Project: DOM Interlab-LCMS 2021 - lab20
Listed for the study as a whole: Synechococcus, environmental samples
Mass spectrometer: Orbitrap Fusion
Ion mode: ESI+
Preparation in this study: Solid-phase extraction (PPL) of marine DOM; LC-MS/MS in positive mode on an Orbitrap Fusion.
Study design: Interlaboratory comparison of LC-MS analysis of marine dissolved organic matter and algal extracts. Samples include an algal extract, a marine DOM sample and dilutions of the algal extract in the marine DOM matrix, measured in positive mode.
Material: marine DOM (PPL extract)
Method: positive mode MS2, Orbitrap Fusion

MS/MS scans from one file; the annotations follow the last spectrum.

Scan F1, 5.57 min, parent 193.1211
  [121.064,3]
  [121.100,4] = C9H13+ (loss of C3H4O2)
  [123.079,8] = C8H11O+ (loss of C4H6O)
  [129.069,4]
  [131.085,16] = C10H11+ (loss of C2H6O2)
  [133.064,9] = C9H9O+ (loss of C3H8O)
  [133.100,20] = C10H13+ (loss of C2H4O2)
  [135.079,10] = C9H11O+ (loss of C3H6O)
  [137.059,5] = C8H9O2+ (loss of C4H8)
  [137.082,2]
  [137.095,4]
  [142.077,2]
  [145.100,2]
  [147.079,11] = C10H11O+ (loss of C2H6O)
  [147.116,100] = C11H15+ (loss of CH2O2)
  [149.095,23] = C10H13O+ (loss of C2H4O)
  [151.074,8] = C9H11O2+ (loss of C3H6)
  [151.110,7] = C10H15O+ (loss of C2H2O)
  [152.015,3]
  [152.106,12]
  [155.069,3]
  [157.100,7] = C12H13+ (loss of 2 H2O)
  [161.058,3]
  [161.095,2]
  [165.090,8] = C10H13O2+ (loss of C2H4)
  [165.126,17] = C11H17O+ (loss of CO)
  [175.074,14]
  [175.110,24] = C12H15O+ (loss of H2O)
  [178.076,2]
  [193.121,66] = C12H17O2+ (precursor)
Scan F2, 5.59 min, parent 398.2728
  [131.069,100] = C6H11O3+
  [175.132,5] = C9H19O3+
  [189.111,10] = C9H17O4+
  [215.105,2]
  [229.121,3]
  [247.153,4]
  [257.115,3]
  [257.151,3]
  [261.111,4]
  [271.168,2]
  [275.126,3]
  [285.110,3]
  [285.146,3]
  [289.141,3]
  [299.162,3]
  [303.121,6]
  [303.157,3]
  [317.137,4]
  [317.172,9]
  [321.132,5]
  [321.167,3]
  [331.116,5]
  [335.147,6]
  [335.182,3]
  [345.131,3]
  [345.167,11]
  [349.125,6]
  [357.129,3]
  [357.166,3]
  [363.141,13]
  [363.177,20]
  [366.152,3]
  [380.171,3]
  [381.151,12]
  [381.188,9]
  [381.245,21] = C18H37O8+ (loss of NH3)
Scan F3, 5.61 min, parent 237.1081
  [121.064,3] = C8H9O+
  [121.100,3] = C9H13+
  [123.080,52] = C8H11O+
  [125.059,2]
  [131.085,5] = C10H11+
  [133.100,3] = C10H13+
  [135.079,5] = C9H11O+
  [135.116,3] = C10H15+
  [137.095,3] = C9H13O+
  [145.064,2]
  [145.100,3] = C11H13+ (loss of H5NaO4)
  [147.079,2]
  [149.059,3] = C9H9O2+ (loss of C2H9NaO2)
  [149.095,7] = C10H13O+ (loss of CH5NaO3)
  [151.074,2]
  [159.079,5] = C11H11O+ (loss of H7NaO3)
  [159.116,3]
  [161.095,6] = C11H13O+ (loss of H5NaO3)
  [163.074,4] = C10H11O2+ (loss of CH7NaO2)
  [163.110,6] = C11H15O+ (loss of H3NaO3)
  [173.095,2]
  [173.131,2]
  [177.090,28] = C11H13O2+ (loss of H5NaO2)
  [177.126,4]
  [179.105,2] = C11H15O2+ (loss of H3NaO2)
  [187.073,2]
  [191.105,5]
  [191.141,3]
  [194.095,8]
  [201.126,2]
  [205.048,4]
  [205.084,20]
  [219.064,2]
  [219.100,2]
  [219.136,6]
  [237.108,100] = C11H18NaO4+ (precursor)
Scan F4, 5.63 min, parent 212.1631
  [120.088,7]
  [121.100,14] = C9H13+ (loss of C3H9NO2)
  [122.067,2]
  [123.116,4] = C9H15+ (loss of C3H7NO2)
  [124.083,3]
  [124.111,6] = C8H14N+ (loss of C4H8O2)
  [125.095,4] = C8H13O+ (loss of C4H9NO)
  [125.132,3]
  [128.106,3]
  [131.084,2]
  [133.051,2]
  [133.100,4] = C10H13+ (loss of C2H9NO2)
  [134.104,7]
  [135.116,5] = C10H15+ (loss of C2H7NO2)
  [136.083,4]
  [137.095,6] = C9H13O+ (loss of C3H9NO)
  [138.098,15]
  [142.158,5] = C9H20N+ (loss of C3H2O2)
  [149.131,59] = C11H17+ (loss of CH5NO2)
  [151.111,3]
  [152.069,3]
  [152.077,4]
  [152.106,5] = C9H14NO+ (loss of C3H8O)
  [152.114,14]
  [159.116,8] = C12H15+ (loss of 2 H2O + NH3)
  [162.098,4]
  [166.158,83] = C11H20N+ (loss of CH2O2)
  [167.142,22] = C11H19O+ (loss of CH3NO)
  [176.142,2]
  [177.126,4] = C12H17O+ (loss of H2O + NH3)
  [180.109,18]
  [184.168,17] = C11H22NO+ (loss of CO)
  [194.124,4]
  [194.152,15] = C12H20NO+ (loss of H2O)
  [195.136,3]
  [212.163,100] = C12H22NO2+ (precursor)
Scan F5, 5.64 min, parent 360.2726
  [123.080,10] = C8H11O+
  [135.116,3]
  [140.106,29] = C8H14NO+
  [154.121,2]
  [155.105,28] = C9H15O2+
  [158.116,21] = C8H16NO2+
  [172.132,100] = C9H18NO2+
  [173.116,3]
  [190.142,34] = C9H20NO3+
  [324.251,11] = C19H34NO3+ (loss of 2 H2O)
  [342.261,23] = C19H36NO4+ (loss of H2O)
  [343.245,2]
  [360.272,74] = C19H38NO5+ (precursor)
Scan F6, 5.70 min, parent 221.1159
  [121.064,3]
  [131.084,4]
  [133.064,5] = C9H9O+ (loss of C4H8O2)
  [133.100,16] = C10H13+ (loss of C3H4O3)
  [135.079,3]
  [137.059,6] = C8H9O2+ (loss of C5H8O)
  [137.095,18] = C9H13O+ (loss of C4H4O2)
  [143.048,9] = C10H7O+ (loss of C3H10O2)
  [143.084,4] = C11H11+ (loss of C2H6O3)
  [145.064,3]
  [146.071,6]
  [147.043,3]
  [147.079,7] = C10H11O+ (loss of C3H6O2)
  [147.116,6] = C11H15+ (loss of C2H2O3)
  [151.074,2]
  [151.111,3]
  [157.100,5] = C12H13+ (loss of CH2O2 + H2O)
  [159.079,2]
  [161.059,9] = C10H9O2+ (loss of C3H8O)
  [161.095,100] = C11H13O+ (loss of C2H4O2)
  [161.131,3]
  [163.074,13] = C10H11O2+ (loss of C3H6O)
  [165.053,39] = C9H9O3+ (loss of C4H8)
  [165.090,2]
  [175.074,4]
  [175.110,15] = C12H15O+ (loss of CH2O2)
  [179.105,19] = C11H15O2+ (loss of C2H2O)
  [189.053,6]
  [189.089,4]
  [193.084,2]
  [193.121,4]
  [203.069,3]
  [203.105,44] = C13H15O2+ (loss of H2O)
  [203.141,3]
  [221.115,38] = C13H17O3+ (precursor)
Scan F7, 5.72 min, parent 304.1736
  [121.064,8] = C8H9O+
  [131.085,2]
  [135.079,2]
  [149.095,8] = C10H13O+
  [159.079,2]
  [163.074,22] = C10H11O2+
  [177.090,32] = C11H13O2+
  [181.085,14]
  [193.084,5] = C11H13O3+
  [195.100,27] = C11H15O3+
  [205.084,15] = C12H13O3+ (loss of C2H13NO3)
  [209.116,6] = C12H17O3+ (loss of C2H9NO3)
  [219.100,4]
  [223.095,14] = C12H15O4+ (loss of C2H11NO2)
  [237.110,100] = C13H17O4+ (loss of CH9NO2)
  [255.121,5] = C13H19O5+ (loss of CH7NO)
  [263.125,3]
  [269.136,8] = C14H21O5+ (loss of H2O + NH3)
Scan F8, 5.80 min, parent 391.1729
  [149.022,100] = C8H5O3+
  [167.033,9] = C8H7O4+
  [173.095,5] = C12H13O+
  [211.110,5] = C15H15O+
  [225.126,6] = C16H17O+
  [227.105,5] = C15H15O2+
  [229.120,5] = C15H17O2+
  [239.104,6] = C16H15O2+
  [239.141,5] = C17H19O+
  [243.136,6] = C16H19O2+
  [253.120,7] = C17H17O2+
  [267.136,9] = C18H19O2+
  [271.131,7] = C17H19O3+
  [281.152,7] = C19H21O2+
  [285.110,7] = C17H17O4+
  [285.146,11] = C18H21O3+
  [295.131,7] = C19H19O3+ (loss of C2H8O4)
  [299.126,10] = C18H19O4+ (loss of C3H8O3)
  [299.162,8] = C19H23O3+ (loss of C2H4O4)
  [313.106,6]
  [313.141,17] = C19H21O4+ (loss of C2H6O3)
  [317.135,5]
  [327.157,13] = C20H23O4+ (loss of CH2O2 + H2O)
  [331.115,7] = C18H19O6+ (loss of C3H8O)
  [331.151,13] = C19H23O5+ (loss of C2H4O2)
  [341.135,8] = C20H21O5+ (loss of CH6O2)
  [345.131,5] = C19H21O6+ (loss of C2H6O)
  [345.167,18] = C20H25O5+ (loss of CH2O2)
  [355.151,12] = C21H23O5+ (loss of 2 H2O)
  [355.187,7]
  [359.110,6]
  [359.145,10]
  [373.124,7]
  [373.161,24] = C21H25O6+ (loss of H2O)
  [373.198,10]
  [391.171,86] = C21H27O7+ (precursor)

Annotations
F1 (193.1211): The ion is C12H17O2+. Estimated probability 0.99.
F2 (398.2728): Ion C18H40NO8+, likely [M+NH4]+ of C18H36O8; structure open. Class: Organooxygen compounds.
F3 (237.1081): Ion C11H18NaO4+, likely [M+Na]+ of C11H18O4; structure open. This ion alone may not settle the call.
F4 (212.1631): The ion is C12H22NO2+. Estimated probability 0.99.
F5 (360.2726): Ion C19H38NO5+, likely [M+H]+ of C19H37NO5; structure open.
F6 (221.1159): The ion is C13H17O3+. Estimated probability 1.00.
F7 (304.1736): Ion C14H26NO6+, likely [M+NH4]+ of C14H22O6; structure open. Estimated probability 0.99.
F8 (391.1729): The ion is C21H27O7+.
